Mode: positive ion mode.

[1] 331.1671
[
86.097[0.103] C5H12N+
120.081[0.820] C8H10N+
121.085[0.070]
129.103[0.087] C6H13N2O+
148.061[0.056] C5H10NO4+
157.136[0.093]
166.088[1.000] C9H12NO2+
167.091[0.159]
173.094[0.188]
185.132[0.033]
329.187[0.036]
]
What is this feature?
The ion is C18H23N2O4+. Likely class: Carboxylic acids and derivatives. Eluted at 0.5 min.

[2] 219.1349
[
84.043[0.050]
86.096[0.436] C5H12N+
107.051[0.076]
116.071[0.034]
130.065[0.096]
132.043[0.031]
132.103[1.000] C6H14NO2+ (loss of C3H5NO2)
133.105[0.084]
158.056[0.050]
171.076[0.031]
173.129[0.380] C8H17N2O2+ (loss of CH2O2)
174.130[0.046]
175.088[0.050]
201.125[0.174] C9H17N2O3+ (loss of H2O)
219.135[0.629] precursor
]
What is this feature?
Formula C9H18N2O4, ion [M+H]+. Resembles Serylleucine (CC(C)CC(NC(=O)C(N)CO)C(=O)O) but not peak for peak; possibly an isomer. Compound class: Carboxylic acids and derivatives. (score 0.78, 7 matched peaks). Eluted at 0.5 min.

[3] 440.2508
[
127.085[0.051]
130.052[0.037]
147.077[0.094] C5H11N2O3+
169.135[0.116] C9H17N2O+
197.130[0.044] C10H17N2O2+
244.130[1.000] C10H18N3O4+
245.134[0.113]
440.248[0.076] precursor
]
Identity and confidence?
C20H34N5O6+; most likely C20H33N5O6 as [M+H]+. No structure assigned. Likely class: Polypeptides. Eluted at 0.6 min.
Chance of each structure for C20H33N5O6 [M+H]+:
0.24 CC(C)C(NC(=O)C1CCCN1)C(=O)N1CCCC1C(=O)NC(CCC(N)=O)C(=O)O (in silico)
0.76 not listed

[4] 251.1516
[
81.046[0.026] C4H5N2+
82.055[0.028]
84.081[0.045] C5H10N+
86.096[0.081] C5H12N+
88.039[0.012] C3H6NO2+
95.057[0.012]
110.070[0.261] C5H8N3+
111.075[0.013]
121.040[0.014] C6H5N2O+
121.084[0.012]
123.055[0.014] C6H7N2O+
125.073[0.012]
130.059[0.014]
130.091[0.014]
136.934[0.016]
138.068[0.016]
143.119[0.015] C7H15N2O+
148.051[0.014] C7H6N3O+
149.046[0.014] C6H5N4O+
150.070[0.013]
163.081[0.021]
166.063[0.087] C7H8N3O2+ (loss of C5H11N)
175.121[0.031] C6H15N4O2+ (loss of C6H4)
178.135[0.078] C10H16N3+ (loss of C2H3NO2)
186.120[0.032]
194.085[0.014]
195.111[0.032]
197.133[0.015]
199.132[0.019]
206.062[0.012]
218.125[0.015]
223.156[0.057] C11H19N4O+ (loss of CO)
234.123[0.046]
235.128[0.025]
236.079[0.019]
251.151[1.000] precursor
]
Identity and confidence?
Tentative composition C12H19N4O2+. Likely class: Carboxylic acids and derivatives. Eluted at 0.7 min.

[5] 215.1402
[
81.032[0.073]
84.069[0.073]
85.038[0.099]
87.058[0.061]
87.102[0.052]
98.048[0.067]
110.071[0.081]
113.072[0.084] C5H9N2O+
116.070[0.209] C5H10NO2+ (loss of C5H9NO)
126.128[0.096] C8H16N+ (loss of C2H3NO3)
127.133[0.061]
128.049[0.073]
129.968[0.052]
134.060[0.067] C8H8NO+ (loss of C2H11NO2)
140.006[0.064]
141.102[0.413] C7H13N2O+ (loss of C3H6O2)
141.145[0.151]
142.098[0.049]
142.120[0.157]
143.122[0.052]
144.127[0.061]
163.115[0.052]
163.151[0.052]
167.065[0.081]
168.094[0.055]
169.134[0.619] C9H17N2O+ (loss of CH2O2)
170.104[0.067]
170.135[0.073]
187.124[0.076]
187.146[0.140] C9H19N2O2+ (loss of CO)
188.022[0.061]
188.146[0.070]
195.918[0.073]
197.130[0.625] C10H17N2O2+ (loss of H2O)
198.131[0.201]
215.139[1.000] precursor
]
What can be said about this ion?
The ion is C10H19N2O3+. May be an in-source fragment. Eluted at 0.8 min.

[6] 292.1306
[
84.079[0.140]
86.056[0.092]
104.056[0.135]
110.073[0.375]
115.055[0.213] C9H7+
118.063[0.237]
120.081[0.690] C8H10N+
121.087[0.102]
129.105[0.086]
132.082[0.116] C9H10N+
136.074[0.194]
140.081[0.084] C6H10N3O+
141.103[0.081] C7H13N2O+
142.066[0.143] C10H8N+
144.080[0.399] C10H10N+
146.064[0.366]
159.087[0.140]
165.972[0.078]
170.061[0.111] C11H8NO+
171.077[0.140] C7H11N2O3+
175.125[0.164]
187.090[0.078]
188.072[1.000] C11H10NO2+
189.101[0.100]
198.110[0.081]
201.092[0.086] C13H13O2+ (loss of CH5N3O2)
205.098[0.458] C11H13N2O2+ (loss of C3H5NO2)
206.098[0.086]
209.024[0.081]
227.124[0.132]
245.095[0.116] C13H13N2O3+ (loss of CH5NO)
246.125[0.307] C13H16N3O2+ (loss of CH2O2)
254.166[0.078]
268.137[0.148]
274.133[0.078]
292.129[0.372] precursor
]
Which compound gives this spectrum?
C14H18N3O4+; most likely C14H17N3O4 as [M+H]+. No structure assigned. Likely class: Carboxylic acids and derivatives. Eluted at 1.4 min.
Chance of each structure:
0.38 NC(CO)C(=O)NC(Cc1c[nH]c2ccccc12)C(=O)O as [M+H]+
0.07 2-(ethenoxycarbonylamino)-3-(1H-indol-3-yl)propanoic acid, C=COC(=O)NC(Cc1c[nH]c2ccccc12)C(=O)O as [M+NH4]+
0.05 CC(NNC(Cc1c[nH]c2ccccc12)C(=O)O)C(=O)O as [M+H]+
0.05 Trp-Ser, NC(Cc1c[nH]c2ccccc12)C(=O)NC(CO)C(=O)O as [M+H]+
0.45 not listed

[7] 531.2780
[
86.060[0.246] C4H8NO+
110.069[0.038]
143.081[0.135]
143.117[0.069] C7H15N2O+
159.077[0.052] C6H11N2O3+
171.076[0.156]
173.094[0.085]
183.151[0.064]
187.113[0.036]
195.080[0.056]
203.112[0.042]
226.122[0.053]
228.100[0.040]
231.093[0.037]
244.130[0.089] C10H18N3O4+
248.120[0.052] C16H14N3+
254.112[0.048]
272.122[0.059]
280.993[0.041]
331.161[0.074] C13H23N4O6+
343.158[0.203] C9H23N6O8+
361.174[1.000] C14H25N4O7+
362.173[0.109]
391.668[0.038]
414.238[0.041] C18H32N5O6+
424.221[0.043] C19H30N5O6+
442.227[0.038]
442.251[0.040] C16H36N5O9+ (loss of C6H3N)
472.537[0.042]
511.248[0.043]
513.269[0.045] C22H37N6O8+ (loss of H2O)
515.269[0.046]
526.257[0.040]
528.276[0.151]
529.256[0.059]
529.292[0.103]
]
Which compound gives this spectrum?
C22H39N6O9+; most likely C22H38N6O9 as [M+H]+. No structure assigned. Likely class: Carboxylic acids and derivatives. Eluted at 1.4 min.

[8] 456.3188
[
84.081[0.542] C5H10N+
86.097[0.336] C5H12N+
101.107[0.165] C5H13N2+
116.068[0.143]
127.088[0.100]
129.103[0.622] C6H13N2O+
130.105[0.054]
138.129[0.076] C9H16N+
143.075[0.051]
158.098[0.138] C11H12N+
171.071[0.059]
183.150[0.219] C10H19N2O+
185.165[0.075] C10H21N2O+
197.165[0.226] C11H21N2O+
200.173[0.079]
203.105[0.370] C8H15N2O4+
204.104[0.067]
210.159[0.071]
211.145[0.070] C11H19N2O2+
222.124[0.058] C11H16N3O2+
227.141[0.347] C11H19N2O3+
228.148[0.117]
228.171[0.139] C11H22N3O2+
229.156[0.430] C11H21N2O3+
230.160[0.059]
231.113[0.192] C13H15N2O2+
242.154[0.062] C16H20NO+
286.132[0.053]
313.263[0.090]
323.245[0.079] C17H31N4O2+
341.255[0.939] C17H33N4O3+
342.260[0.172]
343.195[0.069]
360.697[0.052]
371.176[0.083]
456.319[1.000] precursor
]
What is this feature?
C22H42N5O5+; most likely C22H41N5O5 as [M+H]+. No structure assigned. Eluted at 1.8 min.
Chance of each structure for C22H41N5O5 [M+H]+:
0.09 CC(C)CC(NC(=O)C(NC(=O)C(N)CCCCN)C(C)C)C(=O)N1CCCC1C(=O)O (in silico)
0.03 CCC(C)C(NC(=O)C(NC(=O)C(N)CCCCN)C(C)C)C(=O)N1CCCC1C(=O)O (in silico)
0.88 not listed

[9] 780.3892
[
86.059[0.032]
86.098[0.022]
127.088[0.278] C6H11N2O+
142.050[0.022] C6H8NO3+
143.082[0.033] C6H11N2O2+
155.083[0.191] C7H11N2O2+
169.132[0.070]
171.079[0.104] C10H9N3+•
181.135[0.024] C10H17N2O+
187.107[0.019]
203.101[0.033]
211.108[0.048] C10H15N2O3+
222.128[0.019] C16H16N+
242.113[0.026]
250.116[0.035]
254.157[0.035]
260.123[0.072]
268.135[0.059] C17H18NO2+
297.159[0.025]
325.154[0.045]
339.205[0.095]
340.205[0.035]
367.198[0.032]
424.215[0.038]
436.257[0.052]
456.240[0.041]
476.255[0.019]
493.277[0.030]
494.281[0.020]
521.282[0.025]
578.295[0.042]
626.318[0.050]
724.368[0.019] C31H50N9O11+ (loss of C3H4O)
777.380[0.022]
778.361[0.021]
780.387[1.000] precursor
]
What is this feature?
C34H54N9O12+; most likely C34H53N9O12 as [M+H]+. No structure assigned. Likely class: Polypeptides. Eluted at 2.1 min.

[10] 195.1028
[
80.058[0.034]
83.085[0.055] C6H11+
95.049[0.182] C6H7O+
95.086[0.031]
96.054[0.136]
98.073[0.044]
99.081[0.048] C6H11O+ (loss of C5H4O2)
107.089[0.036]
121.029[0.109] C7H5O2+ (loss of C4H10O)
122.065[0.069]
122.981[0.038]
123.089[0.046]
135.040[0.132]
137.138[0.063]
138.061[0.067]
139.081[0.038]
149.063[0.096]
149.130[0.105]
151.152[0.067]
156.034[0.050]
157.013[0.042]
158.997[0.046]
161.064[0.073]
167.070[1.000] C9H11O3+ (loss of C2H4)
167.138[0.061]
168.072[0.143]
169.078[0.067]
169.144[0.050]
169.180[0.048]
176.091[0.046]
177.162[0.115]
195.102[0.233] precursor
]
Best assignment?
C11H15O3+; most likely C11H14O3 as [M+H]+. No structure assigned. Eluted at 3.2 min.
Chance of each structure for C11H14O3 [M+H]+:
0.26 Butyl paraben, CCCCOC(=O)c1ccc(O)cc1
0.03 4-ethoxy-3-propylcyclohexa-3,5-diene-1,2-dione, CCCC1=C(OCC)C=CC(=O)C1=O
0.71 not listed

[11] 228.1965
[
81.070[0.198] C6H9+
83.048[0.060]
83.088[0.145]
85.067[0.142]
86.097[0.107]
91.054[0.057] C7H7+
92.056[0.075]
93.072[0.090]
95.086[0.460] C7H11+
96.093[0.062]
97.066[0.062]
97.101[0.320] C7H13+
99.046[0.088]
109.101[0.500] C8H13+
113.064[0.070]
114.089[0.055]
115.074[0.075]
123.083[0.068]
126.133[0.080]
127.118[0.070]
128.936[0.055]
133.101[0.353] C10H13+ (loss of C3H13NO2)
135.116[0.085] C10H15+ (loss of C3H11NO2)
147.128[0.075]
151.112[0.110] C10H15O+ (loss of C3H11NO)
151.148[0.315] C11H19+ (loss of C2H7NO2)
155.095[0.068]
175.150[0.210] C13H19+ (loss of 2 H2O + NH3)
176.154[0.120]
181.096[0.115]
193.160[1.000] C13H21O+ (loss of H2O + NH3)
209.157[0.078]
210.199[0.057]
211.168[0.218] C13H23O2+ (loss of NH3)
213.058[0.073]
228.200[0.142]
]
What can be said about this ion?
C13H26NO2+; most likely C13H22O2 as [M+NH4]+. No structure assigned. Eluted at 3.2 min.

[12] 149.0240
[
80.028[0.014]
93.061[0.007]
95.083[0.008]
105.071[0.006]
108.023[0.005]
121.029[0.131] C7H5O2+ (loss of CO)
122.033[0.010]
149.024[1.000] precursor
]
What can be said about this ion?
The ion is C8H5O3+. Eluted at 3.6 min.

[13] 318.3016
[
88.078[0.036]
111.043[0.010]
118.088[0.018]
119.088[0.011]
122.075[0.010]
131.083[0.006]
137.103[0.007]
147.116[0.008] C11H15+
161.136[0.009]
190.147[0.007]
191.144[0.006]
193.124[0.008]
211.207[0.008]
221.184[0.010]
230.078[0.007]
237.044[0.009]
241.046[0.009]
244.213[0.008]
247.204[0.010]
257.265[0.007]
260.243[0.010]
268.042[0.006]
270.281[0.118] C17H36NO+ (loss of CH4O2)
271.281[0.026]
272.281[0.007]
279.098[0.013]
280.263[0.008]
283.120[0.008]
300.291[0.022] C18H38NO2+ (loss of H2O)
301.143[0.007]
301.293[0.008]
316.319[0.007]
318.301[1.000] precursor
]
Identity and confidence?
The ion is C18H40NO3+. Eluted at 4.0 min.

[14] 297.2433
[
79.052[0.088]
81.071[0.267] C6H9+
83.087[0.206] C6H11+
85.064[0.343]
93.070[0.113] C7H9+
95.085[0.223] C7H11+
99.043[0.091] C5H7O2+
107.085[0.122] C8H11+
108.090[0.061]
109.100[0.242]
112.083[0.081]
113.060[0.054] C6H9O2+
121.102[0.275] C9H13+
123.114[0.068]
137.099[0.057]
137.136[0.095]
141.091[0.108] C8H13O2+
151.121[0.059]
152.054[0.056]
153.128[0.059] C10H17O+
161.131[0.073]
163.148[0.057] C12H19+
166.135[0.073]
177.131[0.064]
179.139[0.071]
179.181[0.062] C13H23+
221.192[0.110] C15H25O+ (loss of C3H8O2)
233.233[0.142]
243.215[0.078]
251.234[0.078]
259.136[0.061]
259.195[0.059]
261.221[0.316] C18H29O+ (loss of 2 H2O)
279.233[1.000] C18H31O2+ (loss of H2O)
280.240[0.208]
297.245[0.426] precursor
]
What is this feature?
The ion is C18H33O3+. Eluted at 4.0 min.

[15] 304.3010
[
91.054[0.223] C7H7+
92.057[0.013]
212.238[0.146] C14H30N+ (loss of C7H8)
213.242[0.011]
304.301[1.000] precursor
]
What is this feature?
[M]+ of C21H38N: Benzododecinium, CCCCCCCCCCCC[N+](C)(C)Cc1ccccc1, or an isomer much like it. Likely class: Benzene and substituted derivatives. Eluted at 4.3 min.
Chance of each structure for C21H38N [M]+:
0.47 Benzododecinium, CCCCCCCCCCCC[N+](C)(C)Cc1ccccc1
0.53 not listed

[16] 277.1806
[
119.050[0.059] C8H7O+
147.044[0.415] C9H7O2+
165.055[1.000] C9H9O3+
166.059[0.064]
203.107[0.168] C13H15O2+ (loss of C4H10O)
221.119[0.675] C13H17O3+ (loss of C4H8)
222.122[0.078]
259.171[0.058] C17H23O2+ (loss of H2O)
277.182[0.048] precursor
]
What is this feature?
The ion is C17H25O3+. Likely class: Cinnamic acids and derivatives. Eluted at 4.4 min.

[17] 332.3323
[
91.054[0.127] C7H7+
95.084[0.005]
221.116[0.005]
223.123[0.006]
240.271[0.105] C16H34N+ (loss of C7H8)
241.277[0.019]
330.331[0.005]
332.332[1.000] precursor
]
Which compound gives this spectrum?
[M]+ of C23H42N: Benzyl-dimethyl-tetradecylammonium, CCCCCCCCCCCCCC[N+](C)(C)Cc1ccccc1, or an isomer much like it. Likely class: Benzene and substituted derivatives. Eluted at 4.9 min.
Chance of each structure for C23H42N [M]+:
0.96 Benzyl-dimethyl-tetradecylammonium, CCCCCCCCCCCCCC[N+](C)(C)Cc1ccccc1
0.04 not listed

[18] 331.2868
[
81.073[0.268]
83.085[0.332] C6H11+
85.101[0.542] C6H13+
86.104[0.176]
95.085[0.498] C7H11+
99.063[0.146]
99.117[0.625] C7H15+
109.084[0.117]
109.102[0.342] C8H13+
111.119[0.122]
113.128[0.307]
123.117[0.224] C9H15+
139.156[0.161]
145.100[0.117]
151.146[0.093]
153.135[0.151]
163.150[0.093] C12H19+
165.023[0.146]
168.095[0.102]
175.058[0.195]
181.089[0.151]
221.226[0.239] C16H29+
226.144[0.132]
239.238[1.000] C16H31O+ (loss of C3H8O3)
240.242[0.366]
243.137[0.112]
246.106[0.098]
257.247[0.132] C16H33O2+ (loss of C3H6O2)
265.052[0.098]
275.257[0.132] C16H35O3+ (loss of C3H4O)
283.888[0.093]
291.222[0.102]
292.236[0.176]
313.276[0.722] C19H37O3+ (loss of H2O)
314.286[0.200]
329.241[0.112]
]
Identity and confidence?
The ion is C19H39O4+. Eluted at 6.2 min.

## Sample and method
Organism listed for the study: Homo sapiens
Instrument: maXis
Material: culture supernatant
Method: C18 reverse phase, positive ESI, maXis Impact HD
Setting: aerobic
Strain: Lactobacillus crispatus EX533959VC07
Extract: SPE, 100% methanol elution
Medium: brain heart infusion broth
Dataset: HMP cultures full set
Keywords: bacteria, cultures, gut
Accession: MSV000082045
